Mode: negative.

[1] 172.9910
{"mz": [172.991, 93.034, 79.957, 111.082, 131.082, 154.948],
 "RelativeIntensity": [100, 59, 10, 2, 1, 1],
 "ann": ["C6H5O4S- precursor", "C6H5O- (piece *Oc1ccccc1)", "", "", "", ""]}
Assignment: Best structure, with high confidence: Phenylsulfate, O=S(=O)(O)Oc1ccccc1 (C6H6O4S, [M-H]-). Likely class: Organic sulfuric acids and derivatives. Retention 198 s. Collision energy 30.
Candidates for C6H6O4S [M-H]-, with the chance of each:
Phenylsulfate, O=S(=O)(O)Oc1ccccc1 91%
not listed 9%

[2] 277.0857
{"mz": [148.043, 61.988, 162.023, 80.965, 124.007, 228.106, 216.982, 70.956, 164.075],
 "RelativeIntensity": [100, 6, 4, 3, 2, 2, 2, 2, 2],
 "ann": ["C5H10NO2S-", "", "", "", "", "", "", "", ""]}
Assignment: C10H17N2O5S-; most likely C10H18N2O5S as [M-H]-. No structure assigned. Retention 198 s. Collision energy 30.

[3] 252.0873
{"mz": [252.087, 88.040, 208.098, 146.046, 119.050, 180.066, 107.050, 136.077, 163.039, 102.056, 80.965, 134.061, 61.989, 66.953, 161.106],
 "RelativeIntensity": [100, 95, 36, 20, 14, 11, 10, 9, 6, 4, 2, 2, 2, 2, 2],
 "ann": ["C12H14NO5- precursor", "C3H6NO2-", "C11H14NO3- loss of CO2", "C5H8NO4- (piece *C(N=C(O)C(C)O)C(=O)O)", "C8H7O-", "C9H10NO3- loss of C3H4O2", "C7H7O- (piece *Cc1ccc(O)cc1)", "C8H10NO-", "C9H7O3- (piece *C(Cc1ccc(O)cc1)C(=O)O)", "C4H8NO2-", "", "C8H8NO-", "", "", ""]}
Assignment: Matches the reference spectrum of N-Lactoyl-tyrosine (N-Lac-Tyr). Formula C12H15NO5, ion [M-H]-, structure CC(O)C(O)=NC(Cc1ccc(O)cc1)C(=O)O. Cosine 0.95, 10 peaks. Retention 198 s. Collision energy 30.

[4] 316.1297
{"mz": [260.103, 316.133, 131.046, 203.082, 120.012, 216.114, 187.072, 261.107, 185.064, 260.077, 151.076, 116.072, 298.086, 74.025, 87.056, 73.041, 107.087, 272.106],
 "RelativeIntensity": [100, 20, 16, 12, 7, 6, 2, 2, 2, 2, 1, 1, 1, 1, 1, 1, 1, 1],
 "ann": ["C13H14N3O3- loss of C3H4O", "C16H18N3O4- precursor", "C4H7N2O3-", "C11H11N2O2-", "", "C12H14N3O-", "", "", "", "", "", "", "", "", "", "", "", ""]}
Assignment: Formula only (level 4): C16H19N3O4, [M-H]-. Retention 198 s. Collision energy 30.

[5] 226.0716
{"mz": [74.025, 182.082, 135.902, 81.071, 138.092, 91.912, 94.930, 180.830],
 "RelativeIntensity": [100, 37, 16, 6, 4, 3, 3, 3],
 "ann": ["C2H4NO2-", "C9H12NO3- loss of CO2", "", "C6H9-", "", "", "", ""]}
Assignment: Ion formula C10H12NO5-; adduct and structure open. Retention 199 s. Collision energy 30.

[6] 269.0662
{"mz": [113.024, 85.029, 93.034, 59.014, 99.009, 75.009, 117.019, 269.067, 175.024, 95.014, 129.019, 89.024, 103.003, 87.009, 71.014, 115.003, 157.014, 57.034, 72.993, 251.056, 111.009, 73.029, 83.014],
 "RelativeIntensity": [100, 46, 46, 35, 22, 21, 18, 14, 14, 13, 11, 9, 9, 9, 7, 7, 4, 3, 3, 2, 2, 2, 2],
 "ann": ["C5H5O3-", "C4H5O2-", "C6H5O-", "C2H3O2-", "C4H3O3-", "C2H3O3-", "C4H5O4-", "C12H13O7- precursor", "C6H7O6- loss of C6H6O", "C5H3O2-", "C5H5O4-", "C3H5O3-", "C3H3O4-", "C3H3O3-", "C3H3O2-", "C4H3O4-", "", "C3H5O-", "C2HO3-", "C12H11O6- loss of H2O", "C5H3O3-", "C3H5O2-", "C4H3O2-"]}
Assignment: Phenyl glucuronide, C12H14O7, [M-H]-, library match (level 2). SMILES O=C(O)C1OC(Oc2ccccc2)C(O)C(O)C1O Isomers are not excluded. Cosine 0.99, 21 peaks. Retention 200 s. Collision energy 30.

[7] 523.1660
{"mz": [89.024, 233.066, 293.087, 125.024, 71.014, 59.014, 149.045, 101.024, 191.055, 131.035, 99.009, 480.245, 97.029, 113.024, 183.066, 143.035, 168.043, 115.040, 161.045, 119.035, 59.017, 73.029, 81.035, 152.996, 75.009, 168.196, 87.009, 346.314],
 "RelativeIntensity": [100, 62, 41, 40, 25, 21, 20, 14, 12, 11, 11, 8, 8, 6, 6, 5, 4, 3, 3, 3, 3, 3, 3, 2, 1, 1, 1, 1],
 "ann": ["C3H5O3-", "C9H13O7-", "C11H17O9-", "C6H5O3-", "C3H3O2-", "C2H3O2-", "C5H9O5-", "C4H5O3-", "C7H11O6-", "C5H7O4-", "C4H3O3-", "", "C5H5O2-", "C5H5O3-", "C9H11O4-", "C6H7O4-", "", "C5H7O3-", "C6H9O5-", "C4H7O4-", "", "C3H5O2-", "C5H5O-", "", "C2H3O3-", "", "C3H3O3-", ""]}
Assignment: Formula C20H30O13, ion [M+HCOO]-. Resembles Kelampayoside A (COc1cc(OC2OC(COC3OCC(O)(CO)C3O)C(O)C(O)C2O)cc(OC)c1OC) but not peak for peak; possibly an isomer. Alternative with the same formula: 2-[(3,4,5-trihydroxyoxan-2-yl)oxymethyl]-6-(3,4,5-trimethoxyphenoxy)oxane-3,4,5-triol (COc1cc(OC2OC(COC3OCC(O)C(O)C3O)C(O)C(O)C2O)cc(OC)c1OC). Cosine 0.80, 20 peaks. Retention 200 s. Collision energy 30.

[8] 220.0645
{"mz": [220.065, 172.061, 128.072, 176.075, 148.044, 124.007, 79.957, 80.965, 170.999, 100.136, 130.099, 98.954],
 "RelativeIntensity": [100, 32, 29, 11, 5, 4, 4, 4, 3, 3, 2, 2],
 "ann": ["C8H14NO4S- precursor", "C7H10NO4- loss of CH4S", "C6H10NO2- loss of C2H4O2S", "C7H14NO2S- loss of CO2", "C5H10NO2S- loss of C3H4O2", "C2H6NO3S- loss of C6H8O", "", "HO3S-", "", "", "", ""]}
Assignment: Ion formula C8H14NO4S-; adduct and structure open. Retention 200 s. Collision energy 30.

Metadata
Sample origin: Mus musculus
Instrument: Thermo Orbitrap Exploris 120
Time: 8 weeks
Extract: 80% methanol-water
Strain: C57BL/6J
Material: ileal contents
Treatment: saline control (gavage)
Dose: 0 mg/kg
Data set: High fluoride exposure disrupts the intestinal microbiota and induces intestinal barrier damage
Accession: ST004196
